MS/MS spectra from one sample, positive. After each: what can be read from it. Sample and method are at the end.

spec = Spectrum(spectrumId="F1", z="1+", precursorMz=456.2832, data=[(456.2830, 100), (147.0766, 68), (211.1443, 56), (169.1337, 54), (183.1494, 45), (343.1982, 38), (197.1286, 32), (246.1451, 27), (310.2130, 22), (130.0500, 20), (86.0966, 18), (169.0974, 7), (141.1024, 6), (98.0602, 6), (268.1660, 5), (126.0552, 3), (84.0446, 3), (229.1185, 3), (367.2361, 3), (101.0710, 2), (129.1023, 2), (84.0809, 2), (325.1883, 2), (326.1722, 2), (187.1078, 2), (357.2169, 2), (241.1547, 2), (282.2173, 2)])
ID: Likely formula C21H37N5O6 ([M+H]+, ion C21H38N5O6+). Class: Polypeptides. It comes off at 1.0 min.
Possible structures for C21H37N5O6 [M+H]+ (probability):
  CCC(C)C(N)C(=O)N1CCCC1C(=O)NC(C(=O)NC(CCC(N)=O)C(=O)O)C(C)C (in silico) (0.06)
  CC(C)CC(N)C(=O)N1CCCC1C(=O)NC(C(=O)NC(CCC(N)=O)C(=O)O)C(C)C (in silico) (0.06)
  something else (0.88)
Peak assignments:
  456.2830: precursor
  343.1982: C15H27N4O5+ loss of C6H11NO
  310.2130: C16H28N3O3+ loss of C5H10N2O3
  268.1660: C13H22N3O3+ loss of C8H16N2O3
  246.1451: C10H20N3O4+
  229.1185: C10H17N2O4+
  211.1443: C11H19N2O2+
  197.1286: C10H17N2O2+
  183.1494: C10H19N2O+
  169.1337: C9H17N2O+
  169.0974: C8H13N2O2+
  147.0766: C5H11N2O3+
  141.1024: C7H13N2O+
  130.0500: C5H8NO3+
  126.0552: C6H8NO2+
  98.0602: C5H8NO+
  86.0966: C5H12N+
  84.0446: C4H6NO+

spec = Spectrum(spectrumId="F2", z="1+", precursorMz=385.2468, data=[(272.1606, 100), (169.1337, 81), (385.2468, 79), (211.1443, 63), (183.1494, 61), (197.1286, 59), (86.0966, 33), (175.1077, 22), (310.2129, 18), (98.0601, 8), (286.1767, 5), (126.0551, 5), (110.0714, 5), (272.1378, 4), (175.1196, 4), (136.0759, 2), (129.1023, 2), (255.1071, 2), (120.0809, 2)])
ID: Likely formula C18H32N4O5 ([M+H]+, ion C18H33N4O5+). Class: Polypeptides. It comes off at 1.0 min.
Possible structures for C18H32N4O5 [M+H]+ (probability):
  CCC(C)C(N)C(=O)N1CCCC1C(=O)NC(C(=O)NCC(=O)O)C(C)C (in silico) (0.07)
  CC(C)CC(N)C(=O)N1CCCC1C(=O)NC(C(=O)NCC(=O)O)C(C)C (in silico) (0.04)
  something else (0.89)
Peak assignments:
  385.2468: precursor
  310.2129: C16H28N3O3+ loss of C2H5NO2
  286.1767: C13H24N3O4+ loss of C5H9NO
  272.1606: C12H22N3O4+ loss of C6H11NO
  211.1443: C11H19N2O2+ loss of C7H14N2O3
  197.1286: C10H17N2O2+ loss of C8H16N2O3
  183.1494: C10H19N2O+
  175.1077: C7H15N2O3+
  169.1337: C9H17N2O+
  126.0551: C6H8NO2+
  110.0714: C5H8N3+
  98.0601: C5H8NO+
  86.0966: C5H12N+

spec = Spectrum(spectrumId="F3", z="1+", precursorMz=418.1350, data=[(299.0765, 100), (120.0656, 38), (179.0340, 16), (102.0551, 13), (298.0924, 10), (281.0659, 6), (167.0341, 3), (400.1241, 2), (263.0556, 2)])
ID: Composition C17H24NO11+; not identified further. It comes off at 2.3 min.
Peak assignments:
  299.0765: C13H15O8+ loss of C4H9NO3
  298.0924: C13H16NO7+ loss of C4H8O4
  281.0659: C13H13O7+ loss of C4H11NO4
  179.0340: C9H7O4+
  120.0656: C4H10NO3+
  102.0551: C4H8NO2+

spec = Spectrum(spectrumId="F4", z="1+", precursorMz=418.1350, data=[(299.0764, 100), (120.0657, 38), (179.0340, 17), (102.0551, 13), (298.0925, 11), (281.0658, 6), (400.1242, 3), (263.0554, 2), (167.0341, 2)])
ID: Composition C17H24NO11+; not identified further. It comes off at 2.7 min.
Peak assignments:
  299.0764: C13H15O8+ loss of C4H9NO3
  298.0925: C13H16NO7+ loss of C4H8O4
  281.0658: C13H13O7+ loss of C4H11NO4
  179.0340: C9H7O4+
  120.0657: C4H10NO3+
  102.0551: C4H8NO2+

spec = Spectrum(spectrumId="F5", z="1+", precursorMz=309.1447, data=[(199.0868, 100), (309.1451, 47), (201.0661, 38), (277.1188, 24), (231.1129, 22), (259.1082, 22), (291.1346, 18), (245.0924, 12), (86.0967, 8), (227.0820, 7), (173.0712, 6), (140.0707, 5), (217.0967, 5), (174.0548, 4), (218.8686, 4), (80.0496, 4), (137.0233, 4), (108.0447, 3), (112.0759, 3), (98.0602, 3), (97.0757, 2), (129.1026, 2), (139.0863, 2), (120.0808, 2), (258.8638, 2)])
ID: Likely formula C15H20N2O5 ([M+H]+, ion C15H21N2O5+). It comes off at 2.7 min.
Peak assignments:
  309.1451: precursor
  291.1346: C15H19N2O4+ loss of H2O
  277.1188: C14H17N2O4+ loss of CH4O
  259.1082: C14H15N2O3+ loss of CH6O2
  245.0924: C13H13N2O3+ loss of C2H8O2
  231.1129: C13H15N2O2+ loss of C2H6O3
  227.0820: C13H11N2O2+ loss of C2H10O3
  217.0967: C12H13N2O2+ loss of C3H8O3
  199.0868: C12H11N2O+ loss of C3H10O4
  174.0548: C10H8NO2+ loss of C5H13NO3
  173.0712: C10H9N2O+ loss of C5H12O4
  140.0707: C7H10NO2+ loss of C8H11NO3
  86.0967: C5H12N+

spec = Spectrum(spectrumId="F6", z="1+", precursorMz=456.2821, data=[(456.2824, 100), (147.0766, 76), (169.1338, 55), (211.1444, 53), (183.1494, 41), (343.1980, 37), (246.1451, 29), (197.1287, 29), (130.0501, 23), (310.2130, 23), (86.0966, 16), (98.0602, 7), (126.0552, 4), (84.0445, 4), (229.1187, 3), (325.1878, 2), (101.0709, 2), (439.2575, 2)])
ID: Likely formula C21H37N5O6 ([M+H]+, ion C21H38N5O6+). Class: Polypeptides. It comes off at 2.8 min.
Possible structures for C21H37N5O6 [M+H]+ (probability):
  CCC(C)C(N)C(=O)N1CCCC1C(=O)NC(C(=O)NC(CCC(N)=O)C(=O)O)C(C)C (in silico) (0.06)
  CC(C)CC(N)C(=O)N1CCCC1C(=O)NC(C(=O)NC(CCC(N)=O)C(=O)O)C(C)C (in silico) (0.06)
  something else (0.88)
Peak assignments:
  456.2824: precursor
  343.1980: C15H27N4O5+ loss of C6H11NO
  310.2130: C16H28N3O3+ loss of C5H10N2O3
  246.1451: C10H20N3O4+
  229.1187: C10H17N2O4+
  211.1444: C11H19N2O2+
  197.1287: C10H17N2O2+
  183.1494: C10H19N2O+
  169.1338: C9H17N2O+
  147.0766: C5H11N2O3+
  130.0501: C5H8NO3+
  126.0552: C6H8NO2+
  98.0602: C5H8NO+
  86.0966: C5H12N+
  84.0445: C4H6NO+

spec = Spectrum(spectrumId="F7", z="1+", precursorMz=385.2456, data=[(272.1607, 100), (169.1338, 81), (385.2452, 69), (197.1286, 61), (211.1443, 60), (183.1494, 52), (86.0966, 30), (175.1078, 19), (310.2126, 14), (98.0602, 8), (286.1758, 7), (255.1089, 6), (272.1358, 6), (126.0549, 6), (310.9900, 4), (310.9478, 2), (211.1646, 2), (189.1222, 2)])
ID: Likely formula C18H32N4O5 ([M+H]+, ion C18H33N4O5+). Class: Polypeptides. It comes off at 2.8 min.
Possible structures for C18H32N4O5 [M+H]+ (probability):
  CCC(C)C(N)C(=O)N1CCCC1C(=O)NC(C(=O)NCC(=O)O)C(C)C (in silico) (0.07)
  CC(C)CC(N)C(=O)N1CCCC1C(=O)NC(C(=O)NCC(=O)O)C(C)C (in silico) (0.04)
  something else (0.89)
Peak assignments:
  385.2452: precursor
  310.2126: C16H28N3O3+ loss of C2H5NO2
  286.1758: C13H24N3O4+ loss of C5H9NO
  272.1607: C12H22N3O4+ loss of C6H11NO
  255.1089: C10H15N4O4+ loss of C8H18O
  211.1443: C11H19N2O2+ loss of C7H14N2O3
  197.1286: C10H17N2O2+ loss of C8H16N2O3
  183.1494: C10H19N2O+
  175.1078: C7H15N2O3+
  169.1338: C9H17N2O+
  126.0549: C6H8NO2+
  98.0602: C5H8NO+
  86.0966: C5H12N+

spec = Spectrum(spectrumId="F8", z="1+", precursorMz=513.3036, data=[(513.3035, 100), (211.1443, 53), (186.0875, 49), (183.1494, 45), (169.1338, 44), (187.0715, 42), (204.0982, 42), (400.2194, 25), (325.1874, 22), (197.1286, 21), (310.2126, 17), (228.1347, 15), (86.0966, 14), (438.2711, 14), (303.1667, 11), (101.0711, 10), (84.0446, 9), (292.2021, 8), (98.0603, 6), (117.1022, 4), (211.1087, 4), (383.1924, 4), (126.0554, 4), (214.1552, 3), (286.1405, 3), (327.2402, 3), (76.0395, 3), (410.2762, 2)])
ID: Likely formula C23H40N6O7 ([M+H]+, ion C23H41N6O7+). Class: Polypeptides. It comes off at 2.9 min.
Peak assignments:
  513.3035: precursor
  438.2711: C21H36N5O5+ loss of C2H5NO2
  400.2194: C17H30N5O6+ loss of C6H11NO
  383.1924: C17H27N4O6+ loss of C6H14N2O
  327.2402: C16H31N4O3+ loss of C7H10N2O4
  325.1874: C15H25N4O4+ loss of C8H16N2O3
  310.2126: C16H28N3O3+
  303.1667: C12H23N4O5+
  292.2021: C16H26N3O2+
  286.1405: C12H20N3O5+
  228.1347: C10H18N3O3+
  214.1552: C10H20N3O2+
  211.1443: C11H19N2O2+
  211.1087: C10H15N2O3+
  204.0982: C7H14N3O4+
  197.1286: C10H17N2O2+
  187.0715: C7H11N2O4+
  186.0875: C7H12N3O3+
  183.1494: C10H19N2O+
  169.1338: C9H17N2O+
  126.0554: C6H8NO2+
  117.1022: C5H13N2O+
  101.0711: C4H9N2O+
  98.0603: C5H8NO+
  86.0966: C5H12N+
  84.0446: C4H6NO+
  76.0395: C2H6NO2+

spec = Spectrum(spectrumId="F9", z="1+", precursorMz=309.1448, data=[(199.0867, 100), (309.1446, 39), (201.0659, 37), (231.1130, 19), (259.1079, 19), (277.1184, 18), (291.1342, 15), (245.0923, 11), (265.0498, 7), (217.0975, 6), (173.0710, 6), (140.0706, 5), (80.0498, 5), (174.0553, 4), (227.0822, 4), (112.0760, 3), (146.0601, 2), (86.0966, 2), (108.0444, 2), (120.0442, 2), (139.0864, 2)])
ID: Likely formula C15H20N2O5 ([M+H]+, ion C15H21N2O5+). It comes off at 3.2 min.
Peak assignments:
  309.1446: precursor
  291.1342: C15H19N2O4+ loss of H2O
  277.1184: C14H17N2O4+ loss of CH4O
  259.1079: C14H15N2O3+ loss of CH6O2
  245.0923: C13H13N2O3+ loss of C2H8O2
  231.1130: C13H15N2O2+ loss of C2H6O3
  217.0975: C12H13N2O2+ loss of C3H8O3
  199.0867: C12H11N2O+ loss of C3H10O4
  174.0553: C10H8NO2+ loss of C5H13NO3
  173.0710: C10H9N2O+ loss of C5H12O4
  140.0706: C7H10NO2+ loss of C8H11NO3
  80.0498: C5H6N+

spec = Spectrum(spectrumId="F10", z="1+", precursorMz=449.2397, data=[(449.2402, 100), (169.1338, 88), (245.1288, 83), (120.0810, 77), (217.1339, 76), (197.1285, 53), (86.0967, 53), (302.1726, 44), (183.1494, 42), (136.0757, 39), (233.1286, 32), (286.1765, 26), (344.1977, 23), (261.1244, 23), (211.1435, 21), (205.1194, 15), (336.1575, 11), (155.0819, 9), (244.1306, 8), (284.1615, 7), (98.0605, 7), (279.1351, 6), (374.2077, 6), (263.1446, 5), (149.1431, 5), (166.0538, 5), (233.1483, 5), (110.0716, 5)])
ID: Likely formula C22H32N4O6 ([M+H]+, ion C22H33N4O6+). Class: Polypeptides. It comes off at 3.9 min.
Peak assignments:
  449.2402: precursor
  374.2077: C20H28N3O4+ loss of C2H5NO2
  344.1977: C19H26N3O3+ loss of C3H7NO3
  286.1765: C13H24N3O4+ loss of C9H9NO2
  284.1615: C13H22N3O4+ loss of C9H11NO2
  279.1351: C14H19N2O4+ loss of C8H14N2O2
  261.1244: C14H17N2O3+ loss of C8H16N2O3
  245.1288: C14H17N2O2+
  233.1286: C13H17N2O2+
  217.1339: C13H17N2O+
  211.1435: C11H19N2O2+
  205.1194: C8H17N2O4+
  197.1285: C10H17N2O2+
  183.1494: C10H19N2O+
  169.1338: C9H17N2O+
  155.0819: C7H11N2O2+
  136.0757: C8H10NO+
  120.0810: C8H10N+
  110.0716: C5H8N3+
  98.0605: C5H8NO+
  86.0967: C5H12N+

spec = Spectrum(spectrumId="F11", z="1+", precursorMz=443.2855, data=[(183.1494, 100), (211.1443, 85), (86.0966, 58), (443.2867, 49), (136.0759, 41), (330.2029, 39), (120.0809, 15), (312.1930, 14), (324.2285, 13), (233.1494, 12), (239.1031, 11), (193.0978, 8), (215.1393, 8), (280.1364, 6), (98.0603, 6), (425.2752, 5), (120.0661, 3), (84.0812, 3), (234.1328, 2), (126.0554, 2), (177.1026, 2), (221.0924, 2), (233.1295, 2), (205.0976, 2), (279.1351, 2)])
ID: Likely formula C21H38N4O6 ([M+H]+, ion C21H39N4O6+). Class: Polypeptides. It comes off at 3.9 min.
Possible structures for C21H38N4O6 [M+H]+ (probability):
  CC(C)CC(N)C(=O)N1CCCC1C(=O)NC(CC(C)C)C(=O)NC(C(=O)O)C(C)O (in silico) (0.04)
  CCC(C)C(N)C(=O)N1CCCC1C(=O)NC(C(=O)NC(C(=O)O)C(C)O)C(C)CC (in silico) (0.03)
  CCC(C)C(N)C(=O)N1CCCC1C(=O)NC(CC(C)C)C(=O)NC(C(=O)O)C(C)O (in silico) (0.03)
  something else (0.90)
Peak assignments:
  443.2867: precursor
  425.2752: C21H37N4O5+ loss of H2O
  330.2029: C15H28N3O5+ loss of C6H11NO
  324.2285: C17H30N3O3+ loss of C4H9NO3
  312.1930: C15H26N3O4+ loss of C6H13NO2
  239.1031: C11H15N2O4+
  233.1494: C10H21N2O4+
  215.1393: C10H19N2O3+
  211.1443: C11H19N2O2+
  193.0978: C10H13N2O2+
  183.1494: C10H19N2O+
  136.0759: C8H10NO+
  120.0809: C8H10N+
  98.0603: C5H8NO+
  86.0966: C5H12N+

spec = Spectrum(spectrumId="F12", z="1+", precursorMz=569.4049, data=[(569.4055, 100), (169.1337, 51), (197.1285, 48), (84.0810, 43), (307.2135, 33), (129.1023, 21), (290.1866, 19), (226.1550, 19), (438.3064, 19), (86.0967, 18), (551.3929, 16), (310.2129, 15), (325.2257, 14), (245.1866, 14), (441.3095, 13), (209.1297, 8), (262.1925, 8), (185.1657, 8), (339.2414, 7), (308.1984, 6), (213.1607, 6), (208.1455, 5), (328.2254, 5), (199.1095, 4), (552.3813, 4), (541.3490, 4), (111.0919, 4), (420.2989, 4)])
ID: Likely formula C28H52N6O6 ([M+H]+, ion C28H53N6O6+). It comes off at 4.0 min.
Peak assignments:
  569.4055: precursor
  551.3929: C28H51N6O5+ loss of H2O
  438.3064: C22H40N5O4+ loss of C6H13NO2
  339.2414: C19H33NO4+•
  325.2257: C18H31NO4+•
  310.2129: C16H28N3O3+
  307.2135: C16H27N4O2+
  290.1866: C16H24N3O2+
  262.1925: C15H24N3O+
  245.1866: C12H25N2O3+
  226.1550: C11H20N3O2+
  213.1607: C11H21N2O2+
  209.1297: C11H17N2O2+
  208.1455: C11H18N3O+
  197.1285: C10H17N2O2+
  185.1657: C10H21N2O+
  169.1337: C9H17N2O+
  129.1023: C6H13N2O+
  111.0919: C6H11N2+
  86.0967: C5H12N+
  84.0810: C5H10N+

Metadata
Sample origin: Escherichia coli
Acquired on: Q Exactive
Material: culture extract
Treatment: domoic acid
Method: chelomics with zinc
Strain: Nissle
Project: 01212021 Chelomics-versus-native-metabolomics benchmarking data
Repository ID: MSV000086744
